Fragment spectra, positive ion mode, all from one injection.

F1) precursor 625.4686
	231.160;100 (C12H23O4+)
	295.228;62 (C18H31O3+)
	213.149;50 (C12H21O3+)
	149.133;30 (C11H17+)
	167.144;29 (C11H19O+)
	277.217;29 (C18H29O2+)
	313.238;13 (C18H33O4+)
	195.139;9 (C12H19O2+)
	507.369;7 (C30H51O6+)
	159.117;6 (C12H15+)
	259.206;5 (C18H27O+)
	177.128;5 (C12H17O+)
	389.269;4
	185.154;4
	135.117;4
	407.280;3
	95.086;3
Annotation?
Tentative composition C36H65O8+. RT = 11.4 min

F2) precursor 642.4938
	231.160;100 (C12H23O4+)
	295.228;74 (C18H31O3+)
	213.149;48 (C12H21O3+)
	313.238;33 (C18H33O4+)
	277.217;22 (C18H29O2+)
	167.144;16 (C11H19O+)
	149.133;13 (C11H17+)
	507.369;9
	195.139;5 (C12H19O2+)
	259.206;3
	607.458;3
	177.128;3
What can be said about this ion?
C36H68NO8+; most likely C36H64O8 as [M+NH4]+. No structure assigned. RT = 11.5 min

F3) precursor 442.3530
	116.071;100 (C5H10NO2+)
	309.280;90 (C20H37O2+)
	382.273;8
	178.107;5 (C7H16NO4+)
What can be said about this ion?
Tentative composition C25H48NO5+. RT = 11.6 min

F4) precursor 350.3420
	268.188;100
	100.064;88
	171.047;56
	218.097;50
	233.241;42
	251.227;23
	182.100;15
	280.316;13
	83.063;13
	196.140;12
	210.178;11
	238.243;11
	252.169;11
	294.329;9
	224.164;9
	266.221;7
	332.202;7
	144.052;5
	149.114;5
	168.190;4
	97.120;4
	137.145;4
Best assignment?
No confident match or formula. RT = 11.9 min

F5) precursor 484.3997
	246.171;100 (C12H24NO4+)
	283.264;86 (C18H35O2+)
	184.134;42 (C10H18NO2+)
	102.055;5 (C4H8NO2+)
	164.092;4
Which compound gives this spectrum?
Composition C28H54NO5+; not identified further. Class: Fatty Acyls. RT = 12.8 min

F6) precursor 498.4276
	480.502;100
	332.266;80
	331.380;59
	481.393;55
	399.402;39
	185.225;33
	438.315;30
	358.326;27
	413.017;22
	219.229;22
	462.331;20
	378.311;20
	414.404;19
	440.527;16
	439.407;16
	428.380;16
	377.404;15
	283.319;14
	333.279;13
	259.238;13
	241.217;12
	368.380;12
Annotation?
Unknown. RT = 13.5 min

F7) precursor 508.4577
	133.086;100
	239.150;28 (C10H23O6+)
	177.113;19
	151.097;8 (C6H15O4+)
	97.101;7 (C7H13+)
	195.123;7 (C8H19O5+)
	111.117;5 (C8H15+)
	491.430;5
	113.133;3
What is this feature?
C28H62NO6+; most likely C28H58O6 as [M+NH4]+. No structure assigned. Class: Organooxygen compounds. RT = 13.7 min.
Chance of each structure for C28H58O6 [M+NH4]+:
- 2-[2-[2-[2-(2-octadecoxyethoxy)ethoxy]ethoxy]ethoxy]ethanol, CCCCCCCCCCCCCCCCCCOCCOCCOCCOCCOCCO (0.50)
- CCCCCCCCCCCCCCCCCCC(O)COCCOCCOCCOCCO (0.03)
- other (0.47)

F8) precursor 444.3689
	311.295;100 (C20H39O2+)
	116.071;96 (C5H10NO2+)
	178.108;4
Which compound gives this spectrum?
C25H50NO5+; most likely C25H49NO5 as [M+H]+. No structure assigned. RT = 13.8 min

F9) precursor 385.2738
	385.274;100 (C25H37O3+ precursor)
	93.070;33 (C7H9+)
	91.054;28 (C7H7+)
	119.086;22 (C9H11+)
	131.086;22 (C10H11+)
	105.070;21 (C8H9+)
	95.086;20 (C7H11+)
	107.086;20 (C8H11+)
	133.101;16 (C10H13+)
	121.101;14 (C9H13+)
	145.101;14 (C11H13+)
	117.070;13 (C9H9+)
	147.117;9 (C11H15+)
	159.117;9 (C12H15+)
	109.101;8 (C8H13+)
	173.133;7 (C13H17+)
	129.070;6 (C10H9+)
	143.085;6 (C11H11+)
	171.117;6 (C13H15+)
	135.117;6 (C10H15+)
	157.102;5 (C12H13+)
	109.065;5 (C7H9O+)
Annotation?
Composition C25H37O3+; not identified further. RT = 14.0 min

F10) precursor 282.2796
	282.280;100 (C18H36NO+ precursor)
	247.243;24 (C18H31+ (H2O + NH3 lost))
	265.253;22 (C18H33O+ (NH3 lost))
	97.101;10 (C7H13+)
	111.117;7 (C8H15+)
	114.091;7 (C6H12NO+)
	149.133;6 (C11H17+)
	135.117;6 (C10H15+)
	128.107;6 (C7H14NO+)
	109.101;6 (C8H13+)
	95.086;5 (C7H11+)
	142.123;4 (C8H16NO+)
	100.076;4 (C5H10NO+)
	121.101;4 (C9H13+)
	163.149;4
	156.139;3 (C9H18NO+)
	111.081;3 (C7H11O+)
	177.164;3
	139.112;3 (C9H15O+)
	125.133;3 (C9H17+)
	170.154;3 (C10H20NO+)
	184.170;3 (C11H22NO+ (C7H14 lost))
Which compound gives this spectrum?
Composition C18H36NO+; not identified further. Class: Fatty Acyls. RT = 14.4 min

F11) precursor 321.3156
	321.316;100 (C22H41O+ precursor)
	303.306;16 (C22H39+ (H2O lost))
	97.101;12 (C7H13+)
	111.117;9 (C8H15+)
	95.086;8 (C7H11+)
	109.101;8 (C8H13+)
	123.117;6 (C9H15+)
	135.117;5 (C10H15+)
	137.133;3 (C10H17+)
	125.133;3 (C9H17+)
	149.133;3 (C11H17+)
	111.081;3 (C7H11O+)
	121.102;3 (C9H13+)
	163.149;2 (C12H19+)
	125.096;2 (C8H13O+)
	151.149;2 (C11H19+)
	97.065;1 (C6H9O+)
	177.164;1 (C13H21+)
	191.180;1 (C14H23+)
	247.244;1
	219.211;1 (C16H27+)
	233.226;1 (C17H29+ (C5H12O lost))
Best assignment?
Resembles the [M+H-H2O]+ spectrum of Lactobacillic acid (CCCCCCC1CC1CCCCCCCCCC(=O)O, m/z 279.2682); the precursor differs by +C3H6. That gives C22H41O+. RT = 14.4 min

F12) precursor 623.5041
	623.504;100 (C41H67O4+ precursor)
	95.086;82 (C7H11+)
	131.086;53 (C10H11+)
	339.290;50 (C21H39O3+)
	109.101;48 (C8H13+)
	91.054;39 (C7H7+)
	119.086;38 (C9H11+)
	93.070;37 (C7H9+)
	105.070;34 (C8H9+)
	121.101;29 (C9H13+)
	107.086;28 (C8H11+)
	117.070;27 (C9H9+)
	135.117;24 (C10H15+)
	97.101;22 (C7H13+)
	145.102;22 (C11H13+)
	159.117;21 (C12H15+)
	133.101;21 (C10H13+)
	123.117;20 (C9H15+)
	201.165;17 (C15H21+)
	129.070;14 (C10H9+)
	147.117;13 (C11H15+)
	239.238;13 (C16H31O+)
Best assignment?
C41H67O4+; most likely C41H68O5 as [M+H-H2O]+. No structure assigned. Class: Glycerolipids. RT = 14.9 min

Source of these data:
Species: Homo sapiens
Instrument: LTQ Orbitrap Velos
Material: cells
Treatment: mock infection
Strain: HEK293T-ACE2
Title: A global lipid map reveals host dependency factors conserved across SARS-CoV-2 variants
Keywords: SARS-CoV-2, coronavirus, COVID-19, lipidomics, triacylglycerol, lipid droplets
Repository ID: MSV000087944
